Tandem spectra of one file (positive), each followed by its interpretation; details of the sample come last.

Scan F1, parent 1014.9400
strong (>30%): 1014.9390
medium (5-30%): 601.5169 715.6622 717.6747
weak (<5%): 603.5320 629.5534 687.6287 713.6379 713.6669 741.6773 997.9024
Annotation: triacylglycerol; TG 62:3; C65H120O6; [M+NH4]+. Only the total of carbons and double bonds is known. Observed at 702 s.
Peak assignments: 1014.9390: C65H124NO6+ precursor; 741.6773: C49H89O4+; 717.6747: C47H89O4+; 715.6622: C47H87O4+; 713.6669: C44H89O6+; 687.6287: C45H83O4+; 629.5534: C41H73O4+; 601.5169: C39H69O4+

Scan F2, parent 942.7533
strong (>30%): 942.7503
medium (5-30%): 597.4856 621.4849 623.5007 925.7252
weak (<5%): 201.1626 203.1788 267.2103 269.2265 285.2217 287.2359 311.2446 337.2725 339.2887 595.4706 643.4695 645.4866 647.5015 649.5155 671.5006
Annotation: Level 3: TG 58:11 | C61H96O6 | [M+NH4]+. Observed at 590 s.
Peak assignments: 942.7503: C61H100NO6+ precursor; 925.7252: C61H97O6+ loss of NH3; 647.5015: C43H67O4+; 645.4866: C43H65O4+; 643.4695: C43H63O4+; 597.4856: C39H65O4+; 595.4706: C39H63O4+; 339.2887: C21H39O3+; 337.2725: C21H37O3+; 287.2359: C20H31O+; 285.2217: C20H29O+; 269.2265: C20H29+; 267.2103: C20H27+; 203.1788: C15H23+

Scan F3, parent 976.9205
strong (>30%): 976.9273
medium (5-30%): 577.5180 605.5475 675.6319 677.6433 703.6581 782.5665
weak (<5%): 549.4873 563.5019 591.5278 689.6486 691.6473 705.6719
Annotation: Level 3: TG 59:1 | C62H118O6 | [M+NH4]+. Observed at 707 s.
Peak assignments: 976.9273: C62H122NO6+ precursor; 703.6581: C46H87O4+; 689.6486: C45H85O4+; 677.6433: C44H85O4+; 675.6319: C44H83O4+; 577.5180: C37H69O4+; 563.5019: C36H67O4+; 549.4873: C35H65O4+

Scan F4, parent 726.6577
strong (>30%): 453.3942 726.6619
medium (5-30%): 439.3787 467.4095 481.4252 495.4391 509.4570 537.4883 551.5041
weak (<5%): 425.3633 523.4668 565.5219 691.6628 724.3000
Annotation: Level 3: TG 41:0 | C44H84O6 | [M+NH4]+. Observed at 581 s.
Peak assignments: 726.6619: C44H88NO6+ precursor; 565.5219: C36H69O4+; 551.5041: C35H67O4+; 537.4883: C34H65O4+; 509.4570: C32H61O4+; 495.4391: C31H59O4+; 481.4252: C30H57O4+; 467.4095: C29H55O4+; 453.3942: C28H53O4+; 439.3787: C27H51O4+; 425.3633: C26H49O4+

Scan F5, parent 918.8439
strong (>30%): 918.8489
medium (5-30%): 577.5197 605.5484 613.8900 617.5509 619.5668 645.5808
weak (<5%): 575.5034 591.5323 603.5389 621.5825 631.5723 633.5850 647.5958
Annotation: [M+NH4]+ of TG 55:2, C58H108O6 (rule-based lipid annotation). Observed at 666 s.
Peak assignments: 918.8489: C58H112NO6+ precursor; 647.5958: C42H79O4+; 645.5808: C42H77O4+; 633.5850: C41H77O4+; 621.5825: C40H77O4+; 619.5668: C40H75O4+; 617.5509: C40H73O4+; 605.5484: C39H73O4+; 603.5389: C39H71O4+; 591.5323: C38H71O4+; 577.5197: C37H69O4+; 575.5034: C37H67O4+

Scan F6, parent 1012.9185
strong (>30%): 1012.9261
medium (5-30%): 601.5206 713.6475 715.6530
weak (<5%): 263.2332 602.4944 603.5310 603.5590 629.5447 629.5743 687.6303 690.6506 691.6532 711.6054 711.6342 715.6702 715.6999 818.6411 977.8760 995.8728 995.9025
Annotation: Ion formula C65H122NO6+; adduct and structure open. Likely class: Glycerolipids. Observed at 684 s.
Peak assignments: 1012.9261: C65H122NO6+ precursor; 995.9025: C65H119O6+ loss of NH3; 715.6999: C48H91O3+; 715.6530: C46H85NO4+•; 713.6475: C47H85O4+; 711.6342: C47H83O4+; 687.6303: C45H83O4+; 629.5743: C38H77O6+; 603.5590: C36H75O6+; 601.5206: C39H69O4+

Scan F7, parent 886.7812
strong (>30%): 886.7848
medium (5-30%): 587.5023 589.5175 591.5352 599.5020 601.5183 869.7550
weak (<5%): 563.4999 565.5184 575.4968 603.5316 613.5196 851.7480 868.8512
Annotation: Ion formula C56H104NO6+; adduct and structure open. Likely class: Glycerolipids. Observed at 625 s.
Peak assignments: 886.7848: C56H104NO6+ precursor; 851.7480: C56H99O5+ loss of H2O + NH3; 613.5196: C40H69O4+; 601.5183: C39H69O4+; 599.5020: C39H67O4+; 591.5352: C38H71O4+; 589.5175: C38H69O4+; 587.5023: C38H67O4+; 565.5184: C36H69O4+

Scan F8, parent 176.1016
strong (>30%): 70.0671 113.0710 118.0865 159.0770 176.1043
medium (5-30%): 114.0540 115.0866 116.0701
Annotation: Citrulline, C6H13N3O3, [M+H]+, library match (level 2). SMILES OC(=O)C(N)CCCNC(N)=O. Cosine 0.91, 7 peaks. Observed at 1076 s.
Peak assignments: 176.1043: C6H14N3O3+ precursor; 159.0770: C6H11N2O3+ loss of NH3; 118.0865: C5H12NO2+ loss of CH2N2O; 116.0701: C5H10NO2+ loss of CH4N2O; 115.0866: C5H11N2O+ loss of CH3NO2; 113.0710: C5H9N2O+ loss of CH5NO2

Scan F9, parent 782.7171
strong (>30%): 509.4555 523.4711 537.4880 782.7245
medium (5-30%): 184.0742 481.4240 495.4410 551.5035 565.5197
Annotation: Tentative composition C48H96NO6+. Observed at 614 s.
Peak assignments: 782.7245: C48H96NO6+ precursor; 565.5197: C36H69O4+; 551.5035: C35H67O4+; 537.4880: C34H65O4+; 523.4711: C33H63O4+; 509.4555: C32H61O4+; 495.4410: C31H59O4+; 481.4240: C30H57O4+; 184.0742: C9H12O4+•

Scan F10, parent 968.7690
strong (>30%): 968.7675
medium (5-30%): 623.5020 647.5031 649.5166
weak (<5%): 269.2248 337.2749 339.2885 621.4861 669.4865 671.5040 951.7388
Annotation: Ion formula C63H102NO6+; adduct and structure open. Likely class: Glycerolipids. Observed at 595 s.
Peak assignments: 968.7675: C63H102NO6+ precursor; 671.5040: C45H67O4+; 669.4865: C45H65O4+; 649.5166: C43H69O4+; 647.5031: C43H67O4+; 623.5020: C41H67O4+; 621.4861: C41H65O4+; 339.2885: C21H39O3+; 337.2749: C21H37O3+

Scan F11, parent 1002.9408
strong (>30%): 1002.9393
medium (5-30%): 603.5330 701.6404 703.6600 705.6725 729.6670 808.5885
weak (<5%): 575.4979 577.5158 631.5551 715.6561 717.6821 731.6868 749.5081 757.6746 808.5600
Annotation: Level 3: TG 61:2 | C64H120O6 | [M+NH4]+. Observed at 710 s.
Peak assignments: 1002.9393: C64H124NO6+ precursor; 729.6670: C47H87NO4+•; 717.6821: C47H89O4+; 703.6600: C46H87O4+; 603.5330: C39H71O4+

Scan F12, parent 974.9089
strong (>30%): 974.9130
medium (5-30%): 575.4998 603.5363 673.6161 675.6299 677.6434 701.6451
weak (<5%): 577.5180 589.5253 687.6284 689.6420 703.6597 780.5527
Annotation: Level 3: TG 59:2 | C62H116O6 | [M+NH4]+. Observed at 692 s.
Peak assignments: 974.9130: C62H120NO6+ precursor; 703.6597: C46H87O4+; 701.6451: C46H85O4+; 689.6420: C45H85O4+; 687.6284: C45H83O4+; 677.6434: C44H85O4+; 675.6299: C44H83O4+; 673.6161: C44H81O4+; 603.5363: C39H71O4+; 577.5180: C37H69O4+

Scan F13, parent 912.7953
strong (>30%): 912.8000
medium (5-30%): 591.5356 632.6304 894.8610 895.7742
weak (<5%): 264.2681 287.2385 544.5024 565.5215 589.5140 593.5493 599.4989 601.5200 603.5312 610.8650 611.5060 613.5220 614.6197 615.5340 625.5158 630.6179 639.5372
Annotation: Lipid: TG 55:5 (C58H102O6, [M+NH4]+). Only the total of carbons and double bonds is known. Observed at 636 s.
Peak assignments: 912.8000: C58H106NO6+ precursor; 895.7742: C58H103O6+ loss of NH3; 639.5372: C42H71O4+; 632.6304: C46H80+•; 630.6179: C42H80NO2+; 615.5340: C40H71O4+; 613.5220: C40H69O4+; 611.5060: C40H67O4+; 601.5200: C39H69O4+; 593.5493: C38H73O4+; 591.5356: C38H71O4+; 565.5215: C36H69O4+; 287.2385: C20H31O+; 264.2681: C18H34N+

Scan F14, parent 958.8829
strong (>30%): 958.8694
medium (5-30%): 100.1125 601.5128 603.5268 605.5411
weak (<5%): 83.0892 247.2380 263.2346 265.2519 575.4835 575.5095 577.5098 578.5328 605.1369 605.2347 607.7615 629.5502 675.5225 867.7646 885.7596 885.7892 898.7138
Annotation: Ion formula C61H116NO6+; adduct and structure open. Observed at 641 s.
Peak assignments: 885.7892: C57H105O6+ loss of C4H11N; 629.5502: C41H73O4+; 605.5411: C38H71NO4+•; 603.5268: C38H69NO4+•; 577.5098: C36H67NO4+•; 265.2519: C18H33O+

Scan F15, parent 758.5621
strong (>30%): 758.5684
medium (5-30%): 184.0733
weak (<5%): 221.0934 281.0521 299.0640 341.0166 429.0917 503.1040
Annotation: Lipid PC 34:2 (C42H80NO8P, [M+H]+); chains and positions are not fixed. Observed at 973 s.
Peak assignments: 758.5684: C42H81NO8P+ precursor; 221.0934: C9H18O4P+; 184.0733: C5H15NO4P+

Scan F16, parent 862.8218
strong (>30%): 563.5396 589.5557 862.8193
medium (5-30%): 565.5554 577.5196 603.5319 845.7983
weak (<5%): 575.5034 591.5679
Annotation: TG O-52:2, C55H104O5, [M+NH4]+ (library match). Only the total of carbons and double bonds is known. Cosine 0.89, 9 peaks. Observed at 661 s.
Peak assignments: 862.8193: C55H108NO5+ precursor; 845.7983: C55H105O5+ loss of NH3; 589.5557: C39H73O3+; 565.5554: C37H73O3+

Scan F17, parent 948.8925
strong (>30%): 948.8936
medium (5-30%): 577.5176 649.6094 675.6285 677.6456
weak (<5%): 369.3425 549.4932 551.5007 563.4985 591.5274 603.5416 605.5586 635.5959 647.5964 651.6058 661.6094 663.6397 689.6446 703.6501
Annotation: Level 3: TG 57:1 | C60H114O6 | [M+NH4]+. Observed at 691 s.
Peak assignments: 948.8936: C60H118NO6+ precursor; 689.6446: C45H85O4+; 677.6456: C44H85O4+; 675.6285: C44H83O4+; 647.5964: C42H79O4+; 635.5959: C41H79O4+; 577.5176: C37H69O4+

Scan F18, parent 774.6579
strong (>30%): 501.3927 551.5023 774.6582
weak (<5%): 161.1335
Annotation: Likely formula C48H84O6 ([M+NH4]+, ion C48H88NO6+). Observed at 578 s.
Possible structures for C48H84O6 [M+NH4]+ (probability): CCCCCCCCCCCCCCCC(=O)OCC(COC(=O)CCCCCCCCCCCCCCC)OC(=O)C(C)c1ccc(CC(C)C)cc1 0.30; CCCCCCCCCCCCCCCC(=O)OCC(COC(=O)C(C)c1ccc(CC(C)C)cc1)OC(=O)CCCCCCCCCCCCCCC (in silico) 0.05; not listed 0.65
Peak assignments: 774.6582: C48H88NO6+ precursor; 551.5023: C35H67O4+; 501.3927: C32H53O4+; 161.1335: C12H17+

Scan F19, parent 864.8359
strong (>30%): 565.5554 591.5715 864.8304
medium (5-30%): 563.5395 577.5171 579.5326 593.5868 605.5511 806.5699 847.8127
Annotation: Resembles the [M+NH4]+ spectrum of TG O-50:1 (m/z 836.8066); the precursor differs by +C2H4. Formula C55H106O5, [M+NH4]+. The link is tentative. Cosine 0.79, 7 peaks. Observed at 677 s.
Peak assignments: 864.8304: C55H110NO5+ precursor; 847.8127: C55H107O5+ loss of NH3; 593.5868: C39H77O3+; 591.5715: C39H75O3+; 579.5326: C37H71O4+; 565.5554: C37H73O3+; 563.5395: C37H71O3+

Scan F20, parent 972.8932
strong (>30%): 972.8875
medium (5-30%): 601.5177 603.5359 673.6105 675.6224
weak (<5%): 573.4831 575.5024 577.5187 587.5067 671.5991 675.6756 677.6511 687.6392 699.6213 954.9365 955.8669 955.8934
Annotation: Level 4: C62H118NO6+. Observed at 679 s.
Peak assignments: 972.8875: C62H118NO6+ precursor; 955.8669: C62H115O6+ loss of NH3; 699.6213: C45H81NO4+•; 675.6224: C43H81NO4+•; 673.6105: C44H81O4+; 671.5991: C44H79O4+; 603.5359: C39H71O4+; 601.5177: C39H69O4+; 587.5067: C38H67O4+; 577.5187: C37H69O4+; 575.5024: C37H67O4+

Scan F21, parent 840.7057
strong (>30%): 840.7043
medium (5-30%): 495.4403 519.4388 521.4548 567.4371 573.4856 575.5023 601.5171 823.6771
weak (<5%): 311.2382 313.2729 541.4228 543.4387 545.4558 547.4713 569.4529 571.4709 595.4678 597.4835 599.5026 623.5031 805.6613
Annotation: Lipid: TG 50:6 (C53H90O6, [M+NH4]+). Sum composition; the individual chains are not resolved. Observed at 585 s.
Peak assignments: 840.7043: C53H94NO6+ precursor; 623.5031: C41H67O4+; 601.5171: C39H69O4+; 599.5026: C39H67O4+; 575.5023: C37H67O4+; 573.4856: C37H65O4+; 571.4709: C37H63O4+; 547.4713: C35H63O4+; 545.4558: C35H61O4+; 543.4387: C35H59O4+; 521.4548: C33H61O4+; 519.4388: C33H59O4+; 495.4403: C31H59O4+; 313.2729: C19H37O3+; 311.2382: C22H31O+

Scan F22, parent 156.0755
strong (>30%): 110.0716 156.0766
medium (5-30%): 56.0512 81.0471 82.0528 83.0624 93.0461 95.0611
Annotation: [M+H]+, C6H9N3O2, c1nc[nH]c1CC(N)C(=O)O, histidine [level 2]. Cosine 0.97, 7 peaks. Observed at 1075 s.
Peak assignments: 156.0766: C6H10N3O2+ precursor; 110.0716: C5H8N3+ histidine immonium; 95.0611: C5H7N2+ loss of CH3NO2

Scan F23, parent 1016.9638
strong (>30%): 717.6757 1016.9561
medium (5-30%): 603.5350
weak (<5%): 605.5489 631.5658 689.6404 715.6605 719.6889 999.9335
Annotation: Tentative composition C65H126NO6+. Observed at 717 s.
Peak assignments: 1016.9561: C65H126NO6+ precursor; 999.9335: C65H123O6+ loss of NH3; 719.6889: C47H91O4+; 717.6757: C47H89O4+; 715.6605: C47H87O4+; 631.5658: C41H75O4+; 605.5489: C39H73O4+; 603.5350: C39H71O4+

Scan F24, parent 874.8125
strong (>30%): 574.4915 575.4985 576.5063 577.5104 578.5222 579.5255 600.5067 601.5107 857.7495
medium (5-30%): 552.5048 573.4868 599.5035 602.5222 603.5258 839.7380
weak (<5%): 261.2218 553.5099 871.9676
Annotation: Unknown. Observed at 620 s.

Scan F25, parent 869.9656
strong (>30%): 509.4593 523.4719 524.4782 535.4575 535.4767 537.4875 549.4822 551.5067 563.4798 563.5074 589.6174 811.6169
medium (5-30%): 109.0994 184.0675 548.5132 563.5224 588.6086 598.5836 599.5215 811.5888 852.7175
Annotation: Unknown. Observed at 616 s.

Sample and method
Organism or sample type: Homo sapiens
Time: 3 months
Treatment: aromatase inhibitor therapy
Material: serum
Clinical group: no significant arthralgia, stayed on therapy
Method: positive mode
Dataset: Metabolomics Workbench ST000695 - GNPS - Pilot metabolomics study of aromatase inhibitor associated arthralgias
